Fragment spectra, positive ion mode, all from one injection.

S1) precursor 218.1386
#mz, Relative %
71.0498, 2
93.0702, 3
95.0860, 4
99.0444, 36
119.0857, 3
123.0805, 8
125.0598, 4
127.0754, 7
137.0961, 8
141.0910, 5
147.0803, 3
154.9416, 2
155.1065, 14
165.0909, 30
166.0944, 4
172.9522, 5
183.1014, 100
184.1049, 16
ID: C10H20NO4+; most likely C10H16O4 as [M+NH4]+. No structure assigned. Confidence 0.99. tR 1.7 min.
Peak assignments: 183.1014 C10H15O3+ loss of H2O + NH3; 165.0909 C10H13O2+ loss of 2 H2O + NH3; 155.1065 C9H15O2+ loss of CH5NO2; 141.0910 C8H13O2+ loss of C2H7NO2; 137.0961 C9H13O+ loss of CH7NO3; 127.0754 C7H11O2+ loss of C3H9NO2; 123.0805 C8H11O+ loss of C2H9NO3; 99.0444 C5H7O2+; 95.0860 C7H11+
Possible structures for C10H16O4 [M+NH4]+ (probability): 6,9-dioxo-decanoic acid, CC(=O)CCC(=O)CCCCC(=O)O: 0.18; not listed: 0.82

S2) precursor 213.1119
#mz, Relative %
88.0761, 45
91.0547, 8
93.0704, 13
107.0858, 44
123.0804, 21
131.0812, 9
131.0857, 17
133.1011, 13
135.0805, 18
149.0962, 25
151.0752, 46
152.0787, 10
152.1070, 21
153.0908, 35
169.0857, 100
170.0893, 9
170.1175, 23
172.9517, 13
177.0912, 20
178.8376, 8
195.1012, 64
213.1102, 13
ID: C11H17O4+; most likely C11H16O4 as [M+H]+. No structure assigned. Confidence 0.93. tR 1.4 min.
Peak assignments: 213.1102 precursor; 195.1012 C11H15O3+ loss of H2O; 177.0912 C11H13O2+ loss of 2 H2O; 169.0857 C9H13O3+ loss of C2H4O; 153.0908 C9H13O2+ loss of C2H4O2; 151.0752 C9H11O2+ loss of C2H6O2; 149.0962 C10H13O+ loss of CH2O2 + H2O; 135.0805 C9H11O+ loss of C2H6O3; 133.1011 C10H13+ loss of CH4O4; 131.0857 C10H11+ loss of CH6O4; 123.0804 C8H11O+ loss of C3H6O3; 107.0858 C8H11+; 93.0704 C7H9+; 91.0547 C7H7+
Possible structures for C11H16O4 [M+H]+ (probability): Piterrione D, CC(=O)CCC1=C(CC(C)O)C(=O)OC1: 0.14; 6,7-dihydroxy-2-propyl-2,4-octadien-4-olide, CCCC1=CC(=CC(O)C(C)O)OC1=O: 0.04; not listed: 0.82

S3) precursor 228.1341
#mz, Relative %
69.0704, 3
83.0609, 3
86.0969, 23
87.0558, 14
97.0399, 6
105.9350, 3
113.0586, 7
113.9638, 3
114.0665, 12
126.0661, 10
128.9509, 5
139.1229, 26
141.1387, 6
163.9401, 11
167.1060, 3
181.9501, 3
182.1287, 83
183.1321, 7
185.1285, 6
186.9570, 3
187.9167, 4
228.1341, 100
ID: C10H18N3O3+; most likely C10H17N3O3 as [M+H]+. No structure assigned. Confidence 0.89. tR 1.7 min.
Peak assignments: 228.1341 precursor; 185.1285 C9H17N2O2+ loss of HNCO; 182.1287 C9H16N3O+ loss of CH2O2; 141.1387 C8H17N2+ loss of C2HNO3; 139.1229 C8H15N2+ loss of C2H3NO3; 126.0661 C5H8N3O+; 114.0665 C4H8N3O+; 97.0399 C4H5N2O+; 87.0558 C3H7N2O+; 86.0969 C5H12N+

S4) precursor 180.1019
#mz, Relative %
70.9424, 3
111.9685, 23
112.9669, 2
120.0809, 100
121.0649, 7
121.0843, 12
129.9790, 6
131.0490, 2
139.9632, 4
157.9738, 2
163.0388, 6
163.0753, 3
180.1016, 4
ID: [M+H]+ of C10H13NO2: Methyl l-phenylalaninate, COC(=O)C(N)Cc1ccccc1. Likely class: Carboxylic acids and derivatives. Confidence 0.99. tR 1.4 min.
Peak assignments: 180.1016 precursor; 121.0649 C8H9O+ loss of C2H5NO; 120.0809 C8H10N+ phenylalanine immonium
Possible structures for C10H13NO2 [M+H]+ (probability): Methyl l-phenylalaninate, COC(=O)C(N)Cc1ccccc1: 0.99; not listed: 0.01

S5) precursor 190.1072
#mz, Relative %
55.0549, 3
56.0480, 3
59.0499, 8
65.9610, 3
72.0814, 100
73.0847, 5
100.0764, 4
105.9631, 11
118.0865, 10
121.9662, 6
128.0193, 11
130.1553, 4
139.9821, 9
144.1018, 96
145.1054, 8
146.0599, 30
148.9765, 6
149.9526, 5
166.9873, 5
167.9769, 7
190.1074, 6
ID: Composition C8H16NO4+; not identified further. Confidence 1.00. tR 1.8 min.
Peak assignments: 190.1074 precursor; 144.1018 C7H14NO2+ loss of CH2O2; 118.0865 C5H12NO2+ loss of C3H4O2; 72.0814 C4H10N+; 59.0499 C3H7O+

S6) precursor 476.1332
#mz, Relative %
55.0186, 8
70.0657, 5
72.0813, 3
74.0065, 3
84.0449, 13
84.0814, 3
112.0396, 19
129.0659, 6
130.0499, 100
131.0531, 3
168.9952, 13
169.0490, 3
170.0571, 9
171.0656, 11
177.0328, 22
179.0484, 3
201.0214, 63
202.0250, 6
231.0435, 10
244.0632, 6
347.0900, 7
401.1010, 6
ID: C18H26N3O10S+; most likely C18H25N3O10S as [M+H]+. No structure assigned. Confidence 0.98. tR 2.0 min.
Peak assignments: 401.1010 C16H21N2O8S+ loss of C2H5NO2; 201.0214 C8H9O4S+; 177.0328 C5H9N2O3S+; 171.0656 C8H11O4+; 170.0571 C6H8N3O3+; 168.9952 C7H5O3S+; 130.0499 C5H8NO3+; 129.0659 C5H9N2O2+; 112.0396 C5H6NO2+; 84.0449 C4H6NO+; 70.0657 C4H8N+; 55.0186 C3H3O+

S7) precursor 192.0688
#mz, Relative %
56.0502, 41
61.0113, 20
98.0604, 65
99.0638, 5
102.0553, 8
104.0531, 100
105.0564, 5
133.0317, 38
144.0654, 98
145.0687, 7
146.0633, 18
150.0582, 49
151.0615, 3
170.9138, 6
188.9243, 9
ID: [M+H]+, C7H13NO3S, O=C(C)NC(CCSC)C(=O)O, N-acetyl-dl-methionine [level 2] Ambiguous: CCCC(=O)NC(CS)C(=O)O fits too. tR 1.1 min.
Peak assignments: 150.0582 C5H12NO2S+ loss of C2H2O; 146.0633 C6H12NOS+ loss of CH2O2; 144.0654 C6H10NO3+ loss of CH4S; 133.0317 C5H9O2S+ loss of C2H5NO; 104.0531 C4H10NS+ loss of C3H4O3; 102.0553 C4H8NO2+ loss of C3H6OS; 98.0604 C5H8NO+ loss of C2H6O2S; 61.0113 C2H5S+; 56.0502 C3H6N+

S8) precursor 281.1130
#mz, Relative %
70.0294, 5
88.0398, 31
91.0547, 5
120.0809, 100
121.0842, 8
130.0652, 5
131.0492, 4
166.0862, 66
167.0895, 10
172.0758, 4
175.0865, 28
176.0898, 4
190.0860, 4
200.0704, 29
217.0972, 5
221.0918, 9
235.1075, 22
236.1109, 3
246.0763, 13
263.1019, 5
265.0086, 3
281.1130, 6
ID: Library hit: Asp-Phe; C13H16N2O5; [M+H]+; NC(CC(=O)O)C(O)=NC(Cc1ccccc1)C(=O)O. tR 1.1 min.
Peak assignments: 281.1130 precursor; 246.0763 C13H12NO4+ loss of H2O + NH3; 235.1075 C12H15N2O3+ loss of CH2O2; 221.0918 C11H13N2O3+ loss of C2H4O2; 217.0972 C12H13N2O2+ loss of CH2O2 + H2O; 200.0704 C12H10NO2+ loss of CH7NO3; 190.0860 C11H12NO2+ loss of C2H5NO3; 175.0865 C10H11N2O+; 172.0758 C11H10NO+; 166.0862 C9H12NO2+; 131.0492 C9H7O+; 130.0652 C9H8N+; 120.0809 C8H10N+ phenylalanine immonium; 91.0547 C7H7+ benzyl/tropylium; 88.0398 C3H6NO2+; 70.0294 C3H4NO+

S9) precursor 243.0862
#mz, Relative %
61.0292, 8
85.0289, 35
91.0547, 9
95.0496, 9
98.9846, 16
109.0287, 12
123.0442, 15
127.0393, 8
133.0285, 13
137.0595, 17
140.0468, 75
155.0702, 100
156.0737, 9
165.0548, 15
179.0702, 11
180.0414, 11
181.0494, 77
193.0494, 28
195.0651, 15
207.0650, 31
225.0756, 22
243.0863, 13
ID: C11H15O6+; most likely C11H14O6 as [M+H]+. No structure assigned. Confidence 0.99. tR 1.3 min.
Peak assignments: 243.0863 precursor; 225.0756 C11H13O5+ loss of H2O; 207.0650 C11H11O4+ loss of 2 H2O; 195.0651 C10H11O4+ loss of CH4O2; 193.0494 C10H9O4+ loss of CH6O2; 181.0494 C9H9O4+ loss of C2H6O2; 180.0414 C9H8O4+•; 179.0702 C10H11O3+ loss of CH2O2 + H2O; 165.0548 C9H9O3+ loss of C2H6O3; 155.0702 C8H11O3+ loss of C3H4O3; 140.0468 C7H8O3+•; 137.0595 C8H9O2+; 133.0285 C8H5O2+; 127.0393 C6H7O3+; 123.0442 C7H7O2+; 109.0287 C6H5O2+; 95.0496 C6H7O+; 91.0547 C7H7+; 85.0289 C4H5O2+; 61.0292 C2H5O2+
Possible structures for C11H14O6 [M+H]+ (probability): 2,3-dihydroxy-1-(4-hydroxy-3,5-dimethoxyphenyl)propan-1-one, COc1cc(C(=O)C(O)CO)cc(OC)c1O: 0.44; not listed: 0.56

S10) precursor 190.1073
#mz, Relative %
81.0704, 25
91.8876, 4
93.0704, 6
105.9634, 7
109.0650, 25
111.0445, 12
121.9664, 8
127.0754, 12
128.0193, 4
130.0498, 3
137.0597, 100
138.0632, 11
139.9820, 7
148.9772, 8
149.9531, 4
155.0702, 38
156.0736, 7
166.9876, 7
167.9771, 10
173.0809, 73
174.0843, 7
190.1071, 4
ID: C8H16NO4+; most likely C8H12O4 as [M+NH4]+. No structure assigned. Confidence 0.96. tR 1.4 min.
Peak assignments: 190.1071 precursor; 173.0809 C8H13O4+ loss of NH3; 155.0702 C8H11O3+ loss of H2O + NH3; 137.0597 C8H9O2+ loss of 2 H2O + NH3; 127.0754 C7H11O2+ loss of CH5NO2; 111.0445 C6H7O2+ loss of C2H9NO2; 109.0650 C7H9O+ loss of CH7NO3; 93.0704 C7H9+ loss of CH7NO4; 81.0704 C6H9+

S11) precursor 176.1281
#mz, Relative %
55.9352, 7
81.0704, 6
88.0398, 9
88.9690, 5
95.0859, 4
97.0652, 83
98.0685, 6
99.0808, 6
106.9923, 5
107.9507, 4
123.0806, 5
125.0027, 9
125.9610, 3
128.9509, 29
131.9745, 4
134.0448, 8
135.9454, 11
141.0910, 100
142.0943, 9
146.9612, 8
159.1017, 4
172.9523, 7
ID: C8H18NO3+; most likely C8H14O3 as [M+NH4]+. No structure assigned. Confidence 0.95. tR 1.2 min.
Peak assignments: 159.1017 C8H15O3+ loss of NH3; 141.0910 C8H13O2+ loss of H2O + NH3; 123.0806 C8H11O+ loss of 2 H2O + NH3; 99.0808 C6H11O+ loss of C2H7NO2; 97.0652 C6H9O+ loss of C2H9NO2; 81.0704 C6H9+ loss of C2H9NO3
Possible structures for C8H14O3 [M+NH4]+ (probability): 5-ethyl-5-[(1R)-1-hydroxyethyl]oxolan-2-one, CCC1(C(C)O)CCC(=O)O1: 0.05; 4-ethyl-5-oxohexanoic acid, CCC(CCC(=O)O)C(C)=O: 0.05; 6-(1-hydroxyethyl)-5-methyloxan-2-one, CC(O)C1OC(=O)CCC1C: 0.04; not listed: 0.86

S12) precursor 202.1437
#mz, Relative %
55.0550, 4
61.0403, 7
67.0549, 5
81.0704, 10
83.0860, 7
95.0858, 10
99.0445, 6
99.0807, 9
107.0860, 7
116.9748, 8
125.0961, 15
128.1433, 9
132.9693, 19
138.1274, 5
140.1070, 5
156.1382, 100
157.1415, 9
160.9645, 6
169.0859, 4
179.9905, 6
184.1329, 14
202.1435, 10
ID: Composition C10H20NO3+; not identified further. Confidence 0.99. tR 2.0 min.
Peak assignments: 202.1435 precursor; 184.1329 C10H18NO2+ loss of H2O; 156.1382 C9H18NO+ loss of CH2O2; 140.1070 C8H14NO+ loss of C2H6O2; 138.1274 C9H16N+ loss of CH2O2 + H2O; 128.1433 C8H18N+ loss of C2H2O3; 125.0961 C8H13O+ loss of C2H7NO2; 107.0860 C8H11+ loss of C2H9NO3; 99.0807 C6H11O+; 99.0445 C5H7O2+; 95.0858 C7H11+; 83.0860 C6H11+; 81.0704 C6H9+; 67.0549 C5H7+; 55.0550 C4H7+

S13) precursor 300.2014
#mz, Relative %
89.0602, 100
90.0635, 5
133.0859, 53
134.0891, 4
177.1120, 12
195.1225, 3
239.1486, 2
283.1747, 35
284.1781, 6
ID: [M+NH4]+ of C12H26O7: Hexaethylene glycol, OCCOCCOCCOCCOCCOCCO. Likely class: Organooxygen compounds. Confidence 0.94. tR 1.9 min.
Peak assignments: 283.1747 C12H27O7+ loss of NH3; 133.0859 C6H13O3+; 89.0602 C4H9O2+
Possible structures for C12H26O7 [M+NH4]+ (probability): Hexaethylene glycol, OCCOCCOCCOCCOCCOCCO: 0.94; not listed: 0.06

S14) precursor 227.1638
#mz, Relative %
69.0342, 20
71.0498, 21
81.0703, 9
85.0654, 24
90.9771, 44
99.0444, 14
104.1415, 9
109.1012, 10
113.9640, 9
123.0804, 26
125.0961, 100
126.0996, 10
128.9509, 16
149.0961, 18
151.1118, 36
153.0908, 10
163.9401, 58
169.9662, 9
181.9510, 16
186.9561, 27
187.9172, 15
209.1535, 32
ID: C13H23O3+; most likely C13H22O3 as [M+H]+. No structure assigned. Confidence 0.96. tR 1.9 min.
Peak assignments: 209.1535 C13H21O2+ loss of H2O; 153.0908 C9H13O2+ loss of C4H10O; 151.1118 C10H15O+ loss of C3H8O2; 149.0961 C10H13O+ loss of C3H10O2; 125.0961 C8H13O+; 123.0804 C8H11O+; 109.1012 C8H13+; 99.0444 C5H7O2+; 85.0654 C5H9O+; 81.0703 C6H9+; 71.0498 C4H7O+; 69.0342 C4H5O+

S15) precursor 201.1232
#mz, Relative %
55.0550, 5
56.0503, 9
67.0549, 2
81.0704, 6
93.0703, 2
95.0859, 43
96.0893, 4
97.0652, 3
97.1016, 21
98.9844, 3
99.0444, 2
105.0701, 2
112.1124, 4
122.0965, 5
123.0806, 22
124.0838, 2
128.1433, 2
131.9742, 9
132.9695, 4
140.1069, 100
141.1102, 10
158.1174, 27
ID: Composition C9H17N2O3+; not identified further. Confidence 1.00. tR 2.1 min.
Peak assignments: 158.1174 C8H16NO2+ loss of HNCO; 140.1069 C8H14NO+ loss of CH3NO2; 123.0806 C8H11O+ loss of CH6N2O2; 122.0965 C8H12N+ loss of CH5NO3; 112.1124 C7H14N+ loss of C2H3NO3; 97.1016 C7H13+; 95.0859 C7H11+; 81.0704 C6H9+; 56.0503 C3H6N+; 55.0550 C4H7+

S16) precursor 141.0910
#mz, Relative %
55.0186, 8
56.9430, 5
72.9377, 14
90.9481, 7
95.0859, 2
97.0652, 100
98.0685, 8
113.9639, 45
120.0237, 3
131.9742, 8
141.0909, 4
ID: Composition C8H13O2+; not identified further. Confidence 1.00. tR 1.2 min.
Peak assignments: 141.0909 precursor; 97.0652 C6H9O+ loss of C2H4O; 55.0186 C3H3O+ loss of C5H10O
Possible structures for C8H12O2 [M+H]+ (probability): ethenyl hex-2-enoate, C=COC(=O)C=CCCC: 0.23; 6-ethenoxyhex-1-en-3-one, C=COCCCC(=O)C=C: 0.07; CCCC=CC(=O)CC=O (in silico): 0.05; 5-oxooct-6-enal, CC=CC(=O)CCCC=O: 0.04; ethenyl 4-methylpent-2-enoate, C=COC(=O)C=CC(C)C: 0.04; not listed: 0.57

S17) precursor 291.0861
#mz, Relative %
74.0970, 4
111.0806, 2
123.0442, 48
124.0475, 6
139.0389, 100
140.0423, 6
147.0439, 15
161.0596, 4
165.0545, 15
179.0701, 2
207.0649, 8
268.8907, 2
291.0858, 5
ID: epicatechin, C15H14O6, [M+H]+, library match (level 2). SMILES OC1Cc2c(O)cc(O)cc2OC1c1ccc(O)c(O)c1 Ambiguous: 3`,4,4`,5,7-Pentahydroxyflavan (Oc1cc(O)c2c(c1)OC(c1ccc(O)c(O)c1)CC2O) fits too. tR 2.0 min.
Peak assignments: 291.0858 precursor; 207.0649 C11H11O4+ loss of C4H4O2; 179.0701 C10H11O3+; 165.0545 C9H9O3+; 161.0596 C10H9O2+; 147.0439 C9H7O2+; 139.0389 C7H7O3+; 123.0442 C7H7O2+

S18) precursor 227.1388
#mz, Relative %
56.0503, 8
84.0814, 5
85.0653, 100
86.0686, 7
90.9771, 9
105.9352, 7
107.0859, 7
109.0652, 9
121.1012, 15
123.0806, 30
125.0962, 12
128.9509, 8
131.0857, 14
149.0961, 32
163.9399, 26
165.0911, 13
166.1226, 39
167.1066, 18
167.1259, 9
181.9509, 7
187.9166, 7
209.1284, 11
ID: Best ion formula, uncertain: C11H19N2O3+. Confidence 0.65. tR 1.4 min.
Peak assignments: 209.1284 C11H17N2O2+ loss of H2O; 167.1066 C10H15O2+ loss of CH4N2O; 166.1226 C10H16NO+ loss of CH3NO2; 165.0911 C10H13O2+ loss of CH6N2O; 149.0961 C10H13O+ loss of CH6N2O2; 131.0857 C10H11+ loss of CH8N2O3; 125.0962 C8H13O+; 123.0806 C8H11O+; 121.1012 C9H13+; 109.0652 C7H9O+; 107.0859 C8H11+; 85.0653 C5H9O+; 84.0814 C5H10N+; 56.0503 C3H6N+

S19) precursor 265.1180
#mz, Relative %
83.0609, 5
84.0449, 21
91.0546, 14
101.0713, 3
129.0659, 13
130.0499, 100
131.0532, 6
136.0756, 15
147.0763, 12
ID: Neutral formula C13H16N2O4 ([M+H]+); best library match Phenylacetylglutamine, SMILES O=C(O)C(CCC(N)=O)NC(=O)Cc1ccccc1. tR 2.0 min.
Peak assignments: 147.0763 C5H11N2O3+; 136.0756 C8H10NO+; 130.0499 C5H8NO3+; 129.0659 C5H9N2O2+; 101.0713 C4H9N2O+; 91.0546 C7H7+ benzyl/tropylium; 84.0449 C4H6NO+; 83.0609 C4H7N2+

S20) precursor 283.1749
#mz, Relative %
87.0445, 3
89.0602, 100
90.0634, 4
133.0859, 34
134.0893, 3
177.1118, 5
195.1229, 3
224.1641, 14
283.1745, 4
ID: [M+H]+, C12H26O7, C(COCCO)OCCOCCOCCOCCO, Hexaethylene glycol [level 2]. tR 1.9 min.
Peak assignments: 283.1745 precursor; 195.1229 C8H19O5+ loss of C4H8O2; 177.1118 C8H17O4+; 133.0859 C6H13O3+; 89.0602 C4H9O2+; 87.0445 C4H7O2+

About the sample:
Organism: Homo sapiens
Acquired on: Q Exactive
Study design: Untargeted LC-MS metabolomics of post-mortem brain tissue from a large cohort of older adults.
This injection: material: brain tissue
Title: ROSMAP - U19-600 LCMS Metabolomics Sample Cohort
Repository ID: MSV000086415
